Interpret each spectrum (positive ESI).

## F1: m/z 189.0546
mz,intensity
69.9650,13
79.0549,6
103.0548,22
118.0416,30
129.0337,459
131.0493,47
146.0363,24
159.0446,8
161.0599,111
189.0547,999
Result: The ion is C11H9O3+. Energy setting: 27.5.
Assigned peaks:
  m/z 103.0548 C8H7+ (loss of C3H2O3)
  m/z 129.0337 C9H5O+ (loss of C2H4O2)
  m/z 131.0493 C9H7O+ (loss of C2H2O2)
  m/z 161.0599 C10H9O2+ (loss of CO)
  m/z 189.0547 C11H9O3+ precursor
Candidates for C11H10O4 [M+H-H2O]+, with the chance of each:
  4-methoxycarbonylcubane-1-carboxylic acid, COC(=O)C12C3C4C1C1C2C3C41C(=O)O: 0.09
  4-[(E)-3-methoxy-3-oxoprop-1-enyl]benzoic acid, COC(=O)C=Cc1ccc(C(=O)O)cc1: 0.04
  3-(4-methoxycarbonylphenyl)prop-2-enoic acid, COC(=O)c1ccc(C=CC(=O)O)cc1: 0.04
  not listed: 0.83

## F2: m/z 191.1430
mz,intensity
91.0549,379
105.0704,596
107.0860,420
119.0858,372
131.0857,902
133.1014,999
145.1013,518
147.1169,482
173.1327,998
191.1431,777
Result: The ion is C13H19O+. Energy setting: 27.5.
Assigned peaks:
  m/z 91.0549 C7H7+ (loss of C6H12O)
  m/z 105.0704 C8H9+ (loss of C5H10O)
  m/z 107.0860 C8H11+ (loss of C5H8O)
  m/z 119.0858 C9H11+ (loss of C4H8O)
  m/z 131.0857 C10H11+ (loss of C3H8O)
  m/z 133.1014 C10H13+ (loss of C3H6O)
  m/z 145.1013 C11H13+ (loss of C2H6O)
  m/z 147.1169 C11H15+ (loss of C2H4O)
  m/z 173.1327 C13H17+ (loss of H2O)
  m/z 191.1431 C13H19O+ precursor
Candidates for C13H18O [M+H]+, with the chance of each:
  4-(2,6,6-trimethylcyclohex-2-en-1-ylidene)but-3-en-2-one, CC(=O)C=C=C1C(C)=CCCC1(C)C: 0.25
  4-(6,6-dimethyl-2-bicyclo[3.1.1]hept-2-enyl)but-3-en-2-one, CC(=O)C=CC1=CCC2CC1C2(C)C: 0.07
  6,10-dimethylundeca-3,5,7,9-tetraen-2-one, CC(=O)C=CC=C(C)C=CC=C(C)C: 0.04
  CC(=O)C=CC1=C(C)CC2C1C2(C)C: 0.04
  not listed: 0.60

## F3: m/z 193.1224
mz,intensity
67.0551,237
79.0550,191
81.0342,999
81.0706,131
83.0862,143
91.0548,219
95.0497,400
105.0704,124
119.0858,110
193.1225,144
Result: The ion is C12H17O2+. Energy setting: 27.5.
Assigned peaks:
  m/z 67.0551 C5H7+ (loss of C7H10O2)
  m/z 79.0550 C6H7+ (loss of C6H10O2)
  m/z 81.0342 C5H5O+ (loss of C7H12O)
  m/z 81.0706 C6H9+ (loss of C6H8O2)
  m/z 83.0862 C6H11+ (loss of C6H6O2)
  m/z 91.0548 C7H7+ (loss of C5H10O2)
  m/z 95.0497 C6H7O+ (loss of C6H10O)
  m/z 105.0704 C8H9+ (loss of C4H8O2)
  m/z 119.0858 C9H11+ (loss of C3H6O2)
  m/z 193.1225 C12H17O2+ precursor

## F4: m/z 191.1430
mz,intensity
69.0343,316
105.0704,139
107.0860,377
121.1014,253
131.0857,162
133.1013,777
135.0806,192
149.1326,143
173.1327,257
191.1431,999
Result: The ion is C13H19O+. Energy setting: 27.5.
Assigned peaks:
  m/z 69.0343 C4H5O+ (loss of C9H14)
  m/z 105.0704 C8H9+ (loss of C5H10O)
  m/z 107.0860 C8H11+ (loss of C5H8O)
  m/z 121.1014 C9H13+ (loss of C4H6O)
  m/z 131.0857 C10H11+ (loss of C3H8O)
  m/z 133.1013 C10H13+ (loss of C3H6O)
  m/z 135.0806 C9H11O+ (loss of C4H8)
  m/z 149.1326 C11H17+ (loss of C2H2O)
  m/z 173.1327 C13H17+ (loss of H2O)
  m/z 191.1431 C13H19O+ precursor

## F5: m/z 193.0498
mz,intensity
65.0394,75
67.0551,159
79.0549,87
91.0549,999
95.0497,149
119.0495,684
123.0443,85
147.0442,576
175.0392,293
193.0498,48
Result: The ion is C10H9O4+. Energy setting: 27.5.
Assigned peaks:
  m/z 65.0394 C5H5+ (loss of C5H4O4)
  m/z 79.0549 C6H7+ (loss of C4H2O4)
  m/z 91.0549 C7H7+ (loss of C3H2O4)
  m/z 95.0497 C6H7O+ (loss of C4H2O3)
  m/z 119.0495 C8H7O+ (loss of C2H2O3)
  m/z 123.0443 C7H7O2+ (loss of C3H2O2)
  m/z 147.0442 C9H7O2+ (loss of CH2O2)
  m/z 175.0392 C10H7O3+ (loss of H2O)
  m/z 193.0498 C10H9O4+ precursor

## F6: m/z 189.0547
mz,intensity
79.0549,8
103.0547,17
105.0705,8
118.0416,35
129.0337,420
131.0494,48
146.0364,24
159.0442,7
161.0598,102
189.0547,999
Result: The ion is C11H9O3+. Energy setting: 27.5.
Assigned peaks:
  m/z 103.0547 C8H7+ (loss of C3H2O3)
  m/z 129.0337 C9H5O+ (loss of C2H4O2)
  m/z 131.0494 C9H7O+ (loss of C2H2O2)
  m/z 161.0598 C10H9O2+ (loss of CO)
  m/z 189.0547 C11H9O3+ precursor

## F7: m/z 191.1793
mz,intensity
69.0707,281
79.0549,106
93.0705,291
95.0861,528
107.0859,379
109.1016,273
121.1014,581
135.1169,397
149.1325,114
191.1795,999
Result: The ion is C14H23+. Energy setting: 27.5.
Assigned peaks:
  m/z 69.0707 C5H9+ (loss of C9H14)
  m/z 79.0549 C6H7+ (loss of C8H16)
  m/z 93.0705 C7H9+ (loss of C7H14)
  m/z 95.0861 C7H11+ (loss of C7H12)
  m/z 107.0859 C8H11+ (loss of C6H12)
  m/z 109.1016 C8H13+ (loss of C6H10)
  m/z 121.1014 C9H13+ (loss of C5H10)
  m/z 135.1169 C10H15+ (loss of C4H8)
  m/z 149.1325 C11H17+ (loss of C3H6)
  m/z 191.1795 C14H23+ precursor

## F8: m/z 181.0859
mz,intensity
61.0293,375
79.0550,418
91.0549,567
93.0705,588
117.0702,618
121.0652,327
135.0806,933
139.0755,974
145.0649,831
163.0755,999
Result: Ion C10H13O3+, likely [M+H]+ of C10H12O3; structure open. Energy setting: 27.5.
Assigned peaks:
  m/z 61.0293 C2H5O2+ (loss of C8H8O)
  m/z 79.0550 C6H7+ (loss of C4H6O3)
  m/z 91.0549 C7H7+ (loss of C3H6O3)
  m/z 93.0705 C7H9+ (loss of C3H4O3)
  m/z 117.0702 C9H9+ (loss of CH2O2 + H2O)
  m/z 121.0652 C8H9O+ (loss of C2H4O2)
  m/z 135.0806 C9H11O+ (loss of CH2O2)
  m/z 139.0755 C8H11O2+ (loss of C2H2O)
  m/z 145.0649 C10H9O+ (loss of 2 H2O)
  m/z 163.0755 C10H11O2+ (loss of H2O)

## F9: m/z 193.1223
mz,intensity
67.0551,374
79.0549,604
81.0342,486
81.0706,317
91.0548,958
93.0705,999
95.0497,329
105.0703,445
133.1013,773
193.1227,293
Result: The ion is C12H17O2+. Energy setting: 27.5.
Assigned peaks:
  m/z 67.0551 C5H7+ (loss of C7H10O2)
  m/z 79.0549 C6H7+ (loss of C6H10O2)
  m/z 81.0342 C5H5O+ (loss of C7H12O)
  m/z 81.0706 C6H9+ (loss of C6H8O2)
  m/z 91.0548 C7H7+ (loss of C5H10O2)
  m/z 93.0705 C7H9+ (loss of C5H8O2)
  m/z 95.0497 C6H7O+ (loss of C6H10O)
  m/z 105.0703 C8H9+ (loss of C4H8O2)
  m/z 133.1013 C10H13+ (loss of C2H4O2)
  m/z 193.1227 C12H17O2+ precursor

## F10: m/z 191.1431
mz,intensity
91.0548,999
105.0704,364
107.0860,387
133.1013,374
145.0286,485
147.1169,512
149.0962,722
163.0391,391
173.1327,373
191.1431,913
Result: The ion is C13H19O+. Energy setting: 27.5.
Assigned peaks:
  m/z 91.0548 C7H7+ (loss of C6H12O)
  m/z 105.0704 C8H9+ (loss of C5H10O)
  m/z 107.0860 C8H11+ (loss of C5H8O)
  m/z 133.1013 C10H13+ (loss of C3H6O)
  m/z 147.1169 C11H15+ (loss of C2H4O)
  m/z 149.0962 C10H13O+ (loss of C3H6)
  m/z 173.1327 C13H17+ (loss of H2O)
  m/z 191.1431 C13H19O+ precursor

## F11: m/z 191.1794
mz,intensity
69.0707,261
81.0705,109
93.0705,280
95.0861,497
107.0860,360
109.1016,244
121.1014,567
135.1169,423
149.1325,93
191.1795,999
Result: The ion is C14H23+. Energy setting: 27.5.
Assigned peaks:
  m/z 69.0707 C5H9+ (loss of C9H14)
  m/z 81.0705 C6H9+ (loss of C8H14)
  m/z 93.0705 C7H9+ (loss of C7H14)
  m/z 95.0861 C7H11+ (loss of C7H12)
  m/z 107.0860 C8H11+ (loss of C6H12)
  m/z 109.1016 C8H13+ (loss of C6H10)
  m/z 121.1014 C9H13+ (loss of C5H10)
  m/z 135.1169 C10H15+ (loss of C4H8)
  m/z 149.1325 C11H17+ (loss of C3H6)
  m/z 191.1795 C14H23+ precursor

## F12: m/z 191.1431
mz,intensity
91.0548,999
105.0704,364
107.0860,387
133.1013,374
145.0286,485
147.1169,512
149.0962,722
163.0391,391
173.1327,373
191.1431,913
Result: The ion is C13H19O+. Energy setting: 27.5.
Assigned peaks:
  m/z 91.0548 C7H7+ (loss of C6H12O)
  m/z 105.0704 C8H9+ (loss of C5H10O)
  m/z 107.0860 C8H11+ (loss of C5H8O)
  m/z 133.1013 C10H13+ (loss of C3H6O)
  m/z 147.1169 C11H15+ (loss of C2H4O)
  m/z 149.0962 C10H13O+ (loss of C3H6)
  m/z 173.1327 C13H17+ (loss of H2O)
  m/z 191.1431 C13H19O+ precursor

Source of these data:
Species named by the depositors: Gardenia jasminoides
MS platform: Q Exactive
Dataset: Reference metabolome of Gardenia jasminoides, several tissues, redundant spectra removed
